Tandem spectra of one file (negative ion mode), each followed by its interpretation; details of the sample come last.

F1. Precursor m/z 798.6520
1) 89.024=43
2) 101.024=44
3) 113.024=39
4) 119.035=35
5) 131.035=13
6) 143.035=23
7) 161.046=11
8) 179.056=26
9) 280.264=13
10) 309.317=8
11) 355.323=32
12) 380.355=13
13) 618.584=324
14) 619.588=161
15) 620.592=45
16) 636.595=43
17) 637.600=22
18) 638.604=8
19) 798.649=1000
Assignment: Likely formula C46H89NO9 ([M-H]-, ion C46H88NO9-). Class: Fatty Acyls. Observed at 12.7 min.
Peaks: m/z 798.649 C46H88NO9- precursor; m/z 636.595 C40H78NO4-; m/z 618.584 C40H76NO3-; m/z 380.355 C24H46NO2-; m/z 355.323 C22H43O3-; m/z 179.056 C6H11O6-; m/z 143.035 C6H7O4-; m/z 119.035 C4H7O4-; m/z 113.024 C5H5O3-; m/z 101.024 C4H5O3-; m/z 89.024 C3H5O3-

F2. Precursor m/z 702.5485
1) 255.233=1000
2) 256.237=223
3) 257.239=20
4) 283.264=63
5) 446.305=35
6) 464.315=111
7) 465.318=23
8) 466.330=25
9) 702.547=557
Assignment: Likely formula C39H78NO7P ([M-H]-, ion C39H77NO7P-). Class: Glycerophospholipids. Observed at 12.8 min.
Peaks: m/z 702.547 C39H77NO7P- precursor; m/z 464.315 C23H47NO6P-; m/z 283.264 C18H35O2-; m/z 255.233 C16H31O2-

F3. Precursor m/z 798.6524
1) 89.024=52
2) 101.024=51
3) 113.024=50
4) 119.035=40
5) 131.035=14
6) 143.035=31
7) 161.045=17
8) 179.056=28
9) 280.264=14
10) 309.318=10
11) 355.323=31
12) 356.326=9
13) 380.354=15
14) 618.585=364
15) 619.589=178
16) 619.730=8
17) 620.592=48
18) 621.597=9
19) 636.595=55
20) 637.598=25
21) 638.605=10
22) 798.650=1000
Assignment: Likely formula C46H89NO9 ([M-H]-, ion C46H88NO9-). Class: Fatty Acyls. Observed at 12.8 min.
Peaks: m/z 798.650 C46H88NO9- precursor; m/z 636.595 C40H78NO4-; m/z 618.585 C40H76NO3-; m/z 380.354 C24H46NO2-; m/z 355.323 C22H43O3-; m/z 179.056 C6H11O6-; m/z 161.045 C6H9O5-; m/z 143.035 C6H7O4-; m/z 119.035 C4H7O4-; m/z 113.024 C5H5O3-; m/z 101.024 C4H5O3-; m/z 89.024 C3H5O3-

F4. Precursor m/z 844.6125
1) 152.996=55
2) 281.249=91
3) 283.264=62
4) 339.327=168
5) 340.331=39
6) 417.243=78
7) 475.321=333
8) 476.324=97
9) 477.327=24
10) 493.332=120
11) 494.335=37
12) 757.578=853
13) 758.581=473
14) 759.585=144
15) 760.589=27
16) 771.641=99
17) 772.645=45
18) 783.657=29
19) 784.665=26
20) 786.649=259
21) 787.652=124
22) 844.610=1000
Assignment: Likely formula C46H88NO10P ([M-H]-, ion C46H87NO10P-). Class: Glycerophospholipids. Observed at 12.8 min.
Peaks: m/z 844.610 C46H87NO10P- precursor; m/z 493.332 C25H50O7P-; m/z 475.321 C25H48O6P-; m/z 339.327 C22H43O2-; m/z 283.264 C18H35O2-; m/z 281.249 C18H33O2-; m/z 152.996 C3H6O5P-

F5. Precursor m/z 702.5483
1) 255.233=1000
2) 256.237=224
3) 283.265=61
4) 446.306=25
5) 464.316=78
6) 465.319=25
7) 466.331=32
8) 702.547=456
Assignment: Likely formula C39H78NO7P ([M-H]-, ion C39H77NO7P-). Class: Glycerophospholipids. Observed at 12.8 min.
Peaks: m/z 702.547 C39H77NO7P- precursor; m/z 464.316 C23H47NO6P-; m/z 283.265 C18H35O2-; m/z 255.233 C16H31O2-

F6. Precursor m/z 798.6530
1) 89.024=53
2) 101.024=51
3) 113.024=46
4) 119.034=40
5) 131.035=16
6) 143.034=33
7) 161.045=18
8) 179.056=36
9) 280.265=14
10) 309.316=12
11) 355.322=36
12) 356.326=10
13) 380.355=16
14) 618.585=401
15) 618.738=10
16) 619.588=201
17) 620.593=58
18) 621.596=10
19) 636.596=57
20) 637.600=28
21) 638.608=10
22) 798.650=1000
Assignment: Likely formula C46H89NO9 ([M-H]-, ion C46H88NO9-). Class: Fatty Acyls. Observed at 12.8 min.
Peaks: m/z 798.650 C46H88NO9- precursor; m/z 636.596 C40H78NO4-; m/z 619.588 C44H75O-; m/z 618.585 C40H76NO3-; m/z 380.355 C24H46NO2-; m/z 355.322 C22H43O3-; m/z 179.056 C6H11O6-; m/z 161.045 C6H9O5-; m/z 143.034 C6H7O4-; m/z 131.035 C5H7O4-; m/z 119.034 C4H7O4-; m/z 113.024 C5H5O3-; m/z 101.024 C4H5O3-; m/z 89.024 C3H5O3-

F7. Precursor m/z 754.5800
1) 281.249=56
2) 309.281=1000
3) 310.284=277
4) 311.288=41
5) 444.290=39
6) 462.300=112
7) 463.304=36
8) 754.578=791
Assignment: Likely formula C43H82NO7P ([M-H]-, ion C43H81NO7P-). Class: Glycerophospholipids. Observed at 12.8 min.
Peaks: m/z 754.578 C43H81NO7P- precursor; m/z 462.300 C23H45NO6P-; m/z 309.281 C20H37O2-; m/z 281.249 C18H33O2-

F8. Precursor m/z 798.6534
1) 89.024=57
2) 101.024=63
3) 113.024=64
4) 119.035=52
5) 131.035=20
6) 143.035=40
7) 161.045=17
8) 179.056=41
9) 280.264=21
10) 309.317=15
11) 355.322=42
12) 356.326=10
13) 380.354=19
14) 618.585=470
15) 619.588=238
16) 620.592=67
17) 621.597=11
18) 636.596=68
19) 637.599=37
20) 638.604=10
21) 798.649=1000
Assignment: Likely formula C46H89NO9 ([M-H]-, ion C46H88NO9-). Class: Fatty Acyls. Observed at 12.8 min.
Peaks: m/z 798.649 C46H88NO9- precursor; m/z 637.599 C44H77O2-; m/z 636.596 C40H78NO4-; m/z 619.588 C44H75O-; m/z 618.585 C40H76NO3-; m/z 380.354 C24H46NO2-; m/z 355.322 C22H43O3-; m/z 280.264 C18H34NO-; m/z 179.056 C6H11O6-; m/z 143.035 C6H7O4-; m/z 131.035 C5H7O4-; m/z 119.035 C4H7O4-; m/z 113.024 C5H5O3-; m/z 101.024 C4H5O3-; m/z 89.024 C3H5O3-

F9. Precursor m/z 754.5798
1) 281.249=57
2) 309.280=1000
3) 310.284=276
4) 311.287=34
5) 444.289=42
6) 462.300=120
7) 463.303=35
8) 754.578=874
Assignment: Likely formula C43H82NO7P ([M-H]-, ion C43H81NO7P-). Class: Glycerophospholipids. Observed at 12.9 min.
Peaks: m/z 754.578 C43H81NO7P- precursor; m/z 462.300 C23H45NO6P-; m/z 444.289 C23H43NO5P-; m/z 309.280 C20H37O2-; m/z 281.249 C18H33O2-

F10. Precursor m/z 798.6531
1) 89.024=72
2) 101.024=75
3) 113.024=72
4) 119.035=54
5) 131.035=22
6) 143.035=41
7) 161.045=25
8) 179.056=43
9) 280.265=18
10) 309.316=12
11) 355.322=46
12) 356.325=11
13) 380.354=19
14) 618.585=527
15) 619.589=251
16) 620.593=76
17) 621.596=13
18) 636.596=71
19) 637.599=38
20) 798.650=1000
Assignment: Likely formula C46H89NO9 ([M-H]-, ion C46H88NO9-). Class: Fatty Acyls. Observed at 12.9 min.
Peaks: m/z 798.650 C46H88NO9- precursor; m/z 637.599 C44H77O2-; m/z 636.596 C40H78NO4-; m/z 618.585 C40H76NO3-; m/z 355.322 C22H43O3-; m/z 179.056 C6H11O6-; m/z 161.045 C6H9O5-; m/z 143.035 C6H7O4-; m/z 131.035 C5H7O4-; m/z 119.035 C4H7O4-; m/z 113.024 C5H5O3-; m/z 101.024 C4H5O3-; m/z 89.024 C3H5O3-

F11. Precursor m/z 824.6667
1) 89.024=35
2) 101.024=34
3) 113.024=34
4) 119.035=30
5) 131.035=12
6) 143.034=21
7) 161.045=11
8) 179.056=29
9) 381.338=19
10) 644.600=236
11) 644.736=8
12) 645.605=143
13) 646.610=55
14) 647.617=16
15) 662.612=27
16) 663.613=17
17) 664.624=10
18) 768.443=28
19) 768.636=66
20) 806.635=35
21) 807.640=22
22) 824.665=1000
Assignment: Likely formula C48H91NO9 ([M-H]-, ion C48H90NO9-). Observed at 12.9 min.
Peaks: m/z 824.665 C48H90NO9- precursor; m/z 807.640 C48H87O9- (loss of NH3); m/z 768.636 C45H86NO8- (loss of C3H4O); m/z 664.624 C42H82NO4-; m/z 663.613 C46H79O2-; m/z 662.612 C42H80NO4-; m/z 645.605 C39H81O6-; m/z 644.600 C42H78NO3-; m/z 381.338 C24H45O3-; m/z 179.056 C6H11O6-; m/z 161.045 C6H9O5-; m/z 143.034 C6H7O4-; m/z 131.035 C5H7O4-; m/z 119.035 C4H7O4-; m/z 113.024 C5H5O3-; m/z 101.024 C4H5O3-; m/z 89.024 C3H5O3-

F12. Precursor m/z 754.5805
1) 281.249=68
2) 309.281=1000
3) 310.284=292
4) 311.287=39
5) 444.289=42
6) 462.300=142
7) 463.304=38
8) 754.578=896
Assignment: Likely formula C43H82NO7P ([M-H]-, ion C43H81NO7P-). Class: Glycerophospholipids. Observed at 12.9 min.
Peaks: m/z 754.578 C43H81NO7P- precursor; m/z 462.300 C23H45NO6P-; m/z 444.289 C23H43NO5P-; m/z 309.281 C20H37O2-; m/z 281.249 C18H33O2-

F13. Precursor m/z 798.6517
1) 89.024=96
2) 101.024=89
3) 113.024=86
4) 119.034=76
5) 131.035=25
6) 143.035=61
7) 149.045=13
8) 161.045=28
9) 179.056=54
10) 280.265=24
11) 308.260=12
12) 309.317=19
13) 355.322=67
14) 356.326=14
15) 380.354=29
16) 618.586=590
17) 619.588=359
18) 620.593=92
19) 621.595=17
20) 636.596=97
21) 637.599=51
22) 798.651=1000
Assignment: Likely formula C46H89NO9 ([M-H]-, ion C46H88NO9-). Class: Fatty Acyls. Observed at 12.9 min.
Peaks: m/z 798.651 C46H88NO9- precursor; m/z 637.599 C44H77O2-; m/z 636.596 C40H78NO4-; m/z 619.588 C44H75O-; m/z 618.586 C40H76NO3-; m/z 380.354 C24H46NO2-; m/z 355.322 C22H43O3-; m/z 280.265 C18H34NO-; m/z 179.056 C6H11O6-; m/z 161.045 C6H9O5-; m/z 143.035 C6H7O4-; m/z 131.035 C5H7O4-; m/z 119.034 C4H7O4-; m/z 113.024 C5H5O3-; m/z 101.024 C4H5O3-; m/z 89.024 C3H5O3-

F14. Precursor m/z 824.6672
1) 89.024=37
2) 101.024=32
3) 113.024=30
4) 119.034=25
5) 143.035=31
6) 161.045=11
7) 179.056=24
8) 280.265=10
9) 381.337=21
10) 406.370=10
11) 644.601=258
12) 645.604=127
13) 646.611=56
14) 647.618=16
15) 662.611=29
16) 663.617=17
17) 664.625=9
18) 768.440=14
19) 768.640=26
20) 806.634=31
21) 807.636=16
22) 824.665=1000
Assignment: Likely formula C48H91NO9 ([M-H]-, ion C48H90NO9-). Observed at 12.9 min.
Peaks: m/z 824.665 C48H90NO9- precursor; m/z 807.636 C48H87O9- (loss of NH3); m/z 768.640 C45H86NO8- (loss of C3H4O); m/z 662.611 C42H80NO4-; m/z 647.618 C46H79O-; m/z 646.611 C42H80NO3-; m/z 644.601 C42H78NO3-; m/z 381.337 C24H45O3-; m/z 179.056 C6H11O6-; m/z 161.045 C6H9O5-; m/z 143.035 C6H7O4-; m/z 119.034 C4H7O4-; m/z 113.024 C5H5O3-; m/z 101.024 C4H5O3-; m/z 89.024 C3H5O3-

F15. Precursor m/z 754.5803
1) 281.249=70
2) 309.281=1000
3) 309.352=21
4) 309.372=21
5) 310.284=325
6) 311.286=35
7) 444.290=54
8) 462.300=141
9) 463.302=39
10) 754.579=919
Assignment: Likely formula C43H82NO7P ([M-H]-, ion C43H81NO7P-). Class: Glycerophospholipids. Observed at 12.9 min.
Peaks: m/z 754.579 C43H81NO7P- precursor; m/z 462.300 C23H45NO6P-; m/z 444.290 C23H43NO5P-; m/z 309.281 C20H37O2-; m/z 281.249 C18H33O2-

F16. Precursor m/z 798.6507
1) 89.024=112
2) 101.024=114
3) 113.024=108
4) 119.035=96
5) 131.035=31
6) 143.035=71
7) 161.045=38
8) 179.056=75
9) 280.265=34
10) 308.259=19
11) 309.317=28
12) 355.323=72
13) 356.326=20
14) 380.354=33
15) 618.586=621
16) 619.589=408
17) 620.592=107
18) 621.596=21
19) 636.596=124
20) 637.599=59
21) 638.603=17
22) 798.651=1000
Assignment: Likely formula C46H89NO9 ([M-H]-, ion C46H88NO9-). Class: Fatty Acyls. Observed at 12.9 min.
Peaks: m/z 798.651 C46H88NO9- precursor; m/z 636.596 C40H78NO4-; m/z 618.586 C40H76NO3-; m/z 380.354 C24H46NO2-; m/z 355.323 C22H43O3-; m/z 309.317 C21H41O-; m/z 280.265 C18H34NO-; m/z 179.056 C6H11O6-; m/z 161.045 C6H9O5-; m/z 143.035 C6H7O4-; m/z 131.035 C5H7O4-; m/z 119.035 C4H7O4-; m/z 113.024 C5H5O3-; m/z 101.024 C4H5O3-; m/z 89.024 C3H5O3-

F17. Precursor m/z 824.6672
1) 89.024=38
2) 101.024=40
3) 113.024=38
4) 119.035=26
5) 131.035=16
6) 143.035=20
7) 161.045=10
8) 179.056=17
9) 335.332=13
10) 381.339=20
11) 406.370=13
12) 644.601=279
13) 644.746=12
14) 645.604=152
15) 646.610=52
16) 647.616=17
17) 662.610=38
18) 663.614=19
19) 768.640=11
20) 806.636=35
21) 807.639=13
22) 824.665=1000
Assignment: Likely formula C48H91NO9 ([M-H]-, ion C48H90NO9-). Observed at 12.9 min.
Peaks: m/z 824.665 C48H90NO9- precursor; m/z 663.614 C46H79O2-; m/z 662.610 C42H80NO4-; m/z 644.601 C42H78NO3-; m/z 406.370 C26H48NO2-; m/z 381.339 C24H45O3-; m/z 335.332 C23H43O-; m/z 179.056 C6H11O6-; m/z 143.035 C6H7O4-; m/z 131.035 C5H7O4-; m/z 119.035 C4H7O4-; m/z 113.024 C5H5O3-; m/z 101.024 C4H5O3-; m/z 89.024 C3H5O3-

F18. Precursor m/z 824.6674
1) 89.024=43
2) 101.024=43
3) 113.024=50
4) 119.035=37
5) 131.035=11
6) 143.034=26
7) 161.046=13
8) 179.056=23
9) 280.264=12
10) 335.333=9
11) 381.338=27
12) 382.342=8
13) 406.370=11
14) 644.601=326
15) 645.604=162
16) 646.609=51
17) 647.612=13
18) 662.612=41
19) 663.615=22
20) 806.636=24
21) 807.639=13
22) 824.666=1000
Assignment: Likely formula C48H91NO9 ([M-H]-, ion C48H90NO9-). Observed at 12.9 min.
Peaks: m/z 824.666 C48H90NO9- precursor; m/z 807.639 C48H87O9- (loss of NH3); m/z 662.612 C42H80NO4-; m/z 644.601 C42H78NO3-; m/z 381.338 C24H45O3-; m/z 179.056 C6H11O6-; m/z 161.046 C6H9O5-; m/z 143.034 C6H7O4-; m/z 119.035 C4H7O4-; m/z 113.024 C5H5O3-; m/z 101.024 C4H5O3-; m/z 89.024 C3H5O3-

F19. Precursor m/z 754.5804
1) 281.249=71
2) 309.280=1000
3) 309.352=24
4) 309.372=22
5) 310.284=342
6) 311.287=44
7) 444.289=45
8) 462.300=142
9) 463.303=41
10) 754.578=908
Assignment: Likely formula C43H82NO7P ([M-H]-, ion C43H81NO7P-). Class: Glycerophospholipids. Observed at 13.0 min.
Peaks: m/z 754.578 C43H81NO7P- precursor; m/z 462.300 C23H45NO6P-; m/z 444.289 C23H43NO5P-; m/z 309.280 C20H37O2-; m/z 281.249 C18H33O2-

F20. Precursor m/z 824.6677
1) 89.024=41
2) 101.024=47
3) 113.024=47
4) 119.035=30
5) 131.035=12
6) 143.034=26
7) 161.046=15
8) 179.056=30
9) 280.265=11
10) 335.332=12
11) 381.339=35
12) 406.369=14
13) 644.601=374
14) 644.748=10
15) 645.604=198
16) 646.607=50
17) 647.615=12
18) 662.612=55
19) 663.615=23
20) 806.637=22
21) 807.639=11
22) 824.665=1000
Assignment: Likely formula C48H91NO9 ([M-H]-, ion C48H90NO9-). Observed at 13.0 min.
Peaks: m/z 824.665 C48H90NO9- precursor; m/z 662.612 C42H80NO4-; m/z 644.601 C42H78NO3-; m/z 381.339 C24H45O3-; m/z 179.056 C6H11O6-; m/z 143.034 C6H7O4-; m/z 119.035 C4H7O4-; m/z 113.024 C5H5O3-; m/z 101.024 C4H5O3-; m/z 89.024 C3H5O3-

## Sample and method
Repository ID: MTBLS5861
